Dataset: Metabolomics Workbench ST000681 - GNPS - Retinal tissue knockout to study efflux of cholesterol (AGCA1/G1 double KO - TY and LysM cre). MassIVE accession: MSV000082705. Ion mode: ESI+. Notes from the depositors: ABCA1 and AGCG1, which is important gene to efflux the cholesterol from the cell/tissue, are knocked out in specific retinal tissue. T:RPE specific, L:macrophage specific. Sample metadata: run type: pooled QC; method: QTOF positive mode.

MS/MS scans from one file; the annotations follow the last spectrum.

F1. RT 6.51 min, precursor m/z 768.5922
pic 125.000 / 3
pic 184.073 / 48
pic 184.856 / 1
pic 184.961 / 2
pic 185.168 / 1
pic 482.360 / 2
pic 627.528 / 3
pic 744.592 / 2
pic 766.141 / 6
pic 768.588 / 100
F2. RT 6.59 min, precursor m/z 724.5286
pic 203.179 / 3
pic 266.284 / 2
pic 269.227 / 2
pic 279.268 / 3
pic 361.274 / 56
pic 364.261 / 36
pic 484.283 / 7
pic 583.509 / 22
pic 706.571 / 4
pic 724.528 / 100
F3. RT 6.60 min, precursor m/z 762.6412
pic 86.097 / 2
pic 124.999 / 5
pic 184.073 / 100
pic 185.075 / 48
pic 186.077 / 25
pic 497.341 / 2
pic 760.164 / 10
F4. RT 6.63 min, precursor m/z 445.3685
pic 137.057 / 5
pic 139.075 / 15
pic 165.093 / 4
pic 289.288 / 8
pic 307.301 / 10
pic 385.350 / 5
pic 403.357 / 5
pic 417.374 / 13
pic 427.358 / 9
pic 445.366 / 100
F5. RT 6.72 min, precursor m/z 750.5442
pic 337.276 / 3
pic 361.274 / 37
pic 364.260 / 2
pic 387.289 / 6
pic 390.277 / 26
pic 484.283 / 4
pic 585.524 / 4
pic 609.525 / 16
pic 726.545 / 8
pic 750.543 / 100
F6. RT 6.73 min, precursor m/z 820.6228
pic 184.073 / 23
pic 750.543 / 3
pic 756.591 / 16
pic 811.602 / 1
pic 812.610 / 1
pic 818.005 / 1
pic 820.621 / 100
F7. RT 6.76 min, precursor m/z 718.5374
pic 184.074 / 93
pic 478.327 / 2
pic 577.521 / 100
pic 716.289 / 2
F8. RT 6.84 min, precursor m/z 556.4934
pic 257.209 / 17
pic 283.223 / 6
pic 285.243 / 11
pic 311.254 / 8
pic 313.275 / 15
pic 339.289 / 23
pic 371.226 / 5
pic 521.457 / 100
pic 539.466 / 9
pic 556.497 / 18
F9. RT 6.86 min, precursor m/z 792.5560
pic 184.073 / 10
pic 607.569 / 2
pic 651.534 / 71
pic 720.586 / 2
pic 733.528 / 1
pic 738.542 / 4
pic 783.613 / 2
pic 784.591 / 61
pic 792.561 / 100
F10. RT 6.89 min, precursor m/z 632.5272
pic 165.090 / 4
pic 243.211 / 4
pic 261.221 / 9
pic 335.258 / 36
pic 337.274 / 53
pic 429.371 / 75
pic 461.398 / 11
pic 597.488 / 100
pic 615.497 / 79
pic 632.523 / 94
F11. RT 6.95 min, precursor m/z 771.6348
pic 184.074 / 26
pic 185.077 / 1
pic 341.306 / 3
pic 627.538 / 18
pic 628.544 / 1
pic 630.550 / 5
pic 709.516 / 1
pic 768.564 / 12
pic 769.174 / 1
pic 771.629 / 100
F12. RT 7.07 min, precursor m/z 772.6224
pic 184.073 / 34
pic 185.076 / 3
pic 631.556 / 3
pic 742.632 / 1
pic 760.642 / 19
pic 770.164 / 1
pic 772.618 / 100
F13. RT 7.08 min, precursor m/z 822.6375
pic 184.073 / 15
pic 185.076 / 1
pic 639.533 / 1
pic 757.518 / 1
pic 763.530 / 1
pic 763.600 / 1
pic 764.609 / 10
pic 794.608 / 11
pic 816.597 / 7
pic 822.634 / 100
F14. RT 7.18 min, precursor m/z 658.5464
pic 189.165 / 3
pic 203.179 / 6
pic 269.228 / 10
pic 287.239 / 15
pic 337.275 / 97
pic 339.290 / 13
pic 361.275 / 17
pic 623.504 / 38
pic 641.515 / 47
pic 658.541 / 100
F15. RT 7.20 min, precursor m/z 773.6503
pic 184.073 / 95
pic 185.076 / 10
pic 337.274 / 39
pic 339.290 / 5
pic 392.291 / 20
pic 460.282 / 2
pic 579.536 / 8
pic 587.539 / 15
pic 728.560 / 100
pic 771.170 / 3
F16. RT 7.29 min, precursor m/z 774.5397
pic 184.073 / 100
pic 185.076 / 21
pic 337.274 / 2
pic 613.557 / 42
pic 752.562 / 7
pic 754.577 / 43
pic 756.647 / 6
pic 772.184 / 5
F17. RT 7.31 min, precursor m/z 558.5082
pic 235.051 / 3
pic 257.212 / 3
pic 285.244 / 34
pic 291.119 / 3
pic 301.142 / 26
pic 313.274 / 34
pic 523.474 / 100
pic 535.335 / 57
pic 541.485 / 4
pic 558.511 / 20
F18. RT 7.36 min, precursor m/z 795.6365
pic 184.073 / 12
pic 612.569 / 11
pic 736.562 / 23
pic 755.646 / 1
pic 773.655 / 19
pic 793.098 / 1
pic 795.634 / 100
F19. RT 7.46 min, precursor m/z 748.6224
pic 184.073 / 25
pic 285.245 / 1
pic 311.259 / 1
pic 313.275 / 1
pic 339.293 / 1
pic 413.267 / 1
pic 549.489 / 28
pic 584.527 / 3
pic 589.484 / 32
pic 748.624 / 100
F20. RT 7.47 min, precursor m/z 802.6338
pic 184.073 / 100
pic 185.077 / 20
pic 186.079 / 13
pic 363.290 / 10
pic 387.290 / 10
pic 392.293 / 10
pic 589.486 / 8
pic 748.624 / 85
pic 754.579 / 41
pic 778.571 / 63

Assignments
F1 (768.5922): [M+H]+ of PC O-36:4, C44H82NO7P (rule-based lipid annotation).
Annotated peaks: m/z 125.000 C2H6O4P+; m/z 184.073 C5H15NO4P+; m/z 482.360 C24H53NO6P+; m/z 768.588 C44H83NO7P+ precursor
F2 (724.5286): Ion formula C41H75NO7P+; adduct and structure open. Class: Glycerophospholipids. (p = 1.00).
Annotated peaks: m/z 203.179 C15H23+; m/z 266.284 C18H36N+; m/z 269.227 C20H29+; m/z 279.268 C19H35O+; m/z 361.274 C23H37O3+; m/z 484.283 C25H43NO6P+; m/z 583.509 C39H67O3+; m/z 724.528 C41H75NO7P+ precursor
F3 (762.6412): Level 3: PC O-35:0 | C43H88NO7P | [M+H]+. Sum composition; the individual chains are not resolved.
Annotated peaks: m/z 124.999 C2H6O4P+; m/z 184.073 C5H15NO4P+
F4 (445.3685): Ion formula C29H49O3+; adduct and structure open. (p = 0.98).
Annotated peaks: m/z 139.075 C8H11O2+; m/z 289.288 C21H37+; m/z 307.301 C21H39O+; m/z 403.357 C27H47O2+ loss of C2H2O; m/z 417.374 C28H49O2+ loss of CO; m/z 427.358 C29H47O2+ loss of H2O; m/z 445.366 C29H49O3+ precursor
F5 (750.5442): Ion formula C43H77NO7P+; adduct and structure open. Class: Glycerophospholipids. (p = 0.99).
Annotated peaks: m/z 361.274 C23H37O3+; m/z 387.289 C25H39O3+; m/z 484.283 C25H43NO6P+; m/z 585.524 C39H69O3+; m/z 609.525 C41H69O3+; m/z 750.543 C43H77NO7P+ precursor
F6 (820.6228): ether phosphatidylcholine; PC O-40:6; C48H86NO7P; [M+H]+.
Annotated peaks: m/z 184.073 C5H15NO4P+; m/z 750.543 C43H77NO7P+ loss of C5H10; m/z 756.591 C43H83NO7P+ loss of C5H4; m/z 820.621 C48H87NO7P+ precursor
F7 (718.5374): Ion formula C39H77NO8P+; adduct and structure open. Class: Glycerophospholipids.
Annotated peaks: m/z 184.074 C5H15NO4P+; m/z 577.521 C37H69O4+
F8 (556.4934): Level 3: DG 30:1 | C33H62O5 | [M+NH4]+. Sum composition; the individual chains are not resolved.
Annotated peaks: m/z 257.209 C15H29O3+; m/z 285.243 C17H33O3+; m/z 313.275 C19H37O3+; m/z 339.289 C21H39O3+; m/z 521.457 C33H61O4+ loss of H2O + NH3; m/z 539.466 C33H63O5+ loss of NH3; m/z 556.497 C33H66NO5+ precursor
F9 (792.5560): Precursor ion composition C45H79NO8P+; no structure assigned.
Annotated peaks: m/z 184.073 C5H15NO4P+; m/z 651.534 C43H71O4+; m/z 738.542 C42H77NO7P+ loss of C3H2O; m/z 792.561 C45H79NO8P+ precursor
F10 (632.5272): [M+NH4]+ of DG 18:2_18:3, C39H66O5 (rule-based lipid annotation). Chain lengths come from the fragments; sn-positions and double-bond positions are open.
Annotated peaks: m/z 243.211 C18H27+; m/z 261.221 C18H29O+; m/z 335.258 C21H35O3+; m/z 337.274 C21H37O3+; m/z 429.371 C29H49O2+; m/z 461.398 C30H53O3+; m/z 597.488 C39H65O4+ loss of H2O + NH3; m/z 615.497 C39H67O5+ loss of NH3; m/z 632.523 C39H70NO5+ precursor
F11 (771.6348): Level 3: SM 39:2;O2 | C44H87N2O6P | [M+H]+.
Annotated peaks: m/z 184.074 C5H15NO4P+; m/z 771.629 C44H88N2O6P+ precursor
F12 (772.6224): [M+H]+ of PC O-36:2, C44H86NO7P (rule-based lipid annotation).
Annotated peaks: m/z 184.073 C5H15NO4P+; m/z 772.618 C44H87NO7P+ precursor
F13 (822.6375): Lipid: PC O-40:5 (C48H88NO7P, [M+H]+). Only the total of carbons and double bonds is known.
Annotated peaks: m/z 184.073 C5H15NO4P+; m/z 763.600 C46H84O6P+ loss of C2H5NO; m/z 764.609 C46H85O6P+•; m/z 794.608 C46H85NO7P+ loss of C2H4; m/z 822.634 C48H89NO7P+ precursor
F14 (658.5464): Ion formula C41H72NO5+; adduct and structure open. Class: Glycerolipids. (p = 1.00).
Annotated peaks: m/z 203.179 C15H23+; m/z 269.228 C20H29+; m/z 339.290 C21H39O3+; m/z 361.275 C23H37O3+; m/z 623.504 C41H67O4+ loss of H2O + NH3; m/z 641.515 C41H69O5+ loss of NH3; m/z 658.541 C41H72NO5+ precursor
F15 (773.6503): [M+H]+ of SM 39:1;O2, C44H89N2O6P (rule-based lipid annotation).
Annotated peaks: m/z 184.073 C5H15NO4P+; m/z 392.291 C20H43NO4P+
F16 (774.5397): Ion formula C43H78NNaO7P+; adduct and structure open. Class: Glycerophospholipids. Another ion of the same compound would help confirm this.
Annotated peaks: m/z 613.557 C41H73O3+
F17 (558.5082): Head-group and chain ions give diacylglycerol: DG 14:0_16:0, C33H64O5, [M+NH4]+. The spectrum gives chain length, not branching or attachment site.
Annotated peaks: m/z 285.244 C17H33O3+; m/z 313.274 C19H37O3+; m/z 523.474 C33H63O4+ loss of H2O + NH3; m/z 541.485 C33H65O5+ loss of NH3; m/z 558.511 C33H68NO5+ precursor
F18 (795.6365): Ion C44H89N2NaO6P+, likely [M+Na]+ of C44H89N2O6P; structure open. Class: Sphingolipids. (p = 0.91).
Annotated peaks: m/z 736.562 C41H80NNaO6P+ loss of C3H9N; m/z 795.634 C44H89N2NaO6P+ precursor
F19 (748.6224): ether phosphatidylcholine; PC O-34:0; C42H86NO7P; [M+H]+. Possibly an in-source product of F20.
Annotated peaks: m/z 184.073 C5H15NO4P+; m/z 748.624 C42H87NO7P+ precursor
F20 (802.6338): Fragments are those of a phosphatidylcholine. Mass fits PC 37:1, C45H88NO8P, as [M+H]+.
Annotated peaks: m/z 184.073 C5H15NO4P+; m/z 363.290 C23H39O3+; m/z 387.290 C25H39O3+; m/z 748.624 C42H87NO7P+ loss of C3H2O; m/z 754.579 C43H81NO7P+ loss of C2H8O
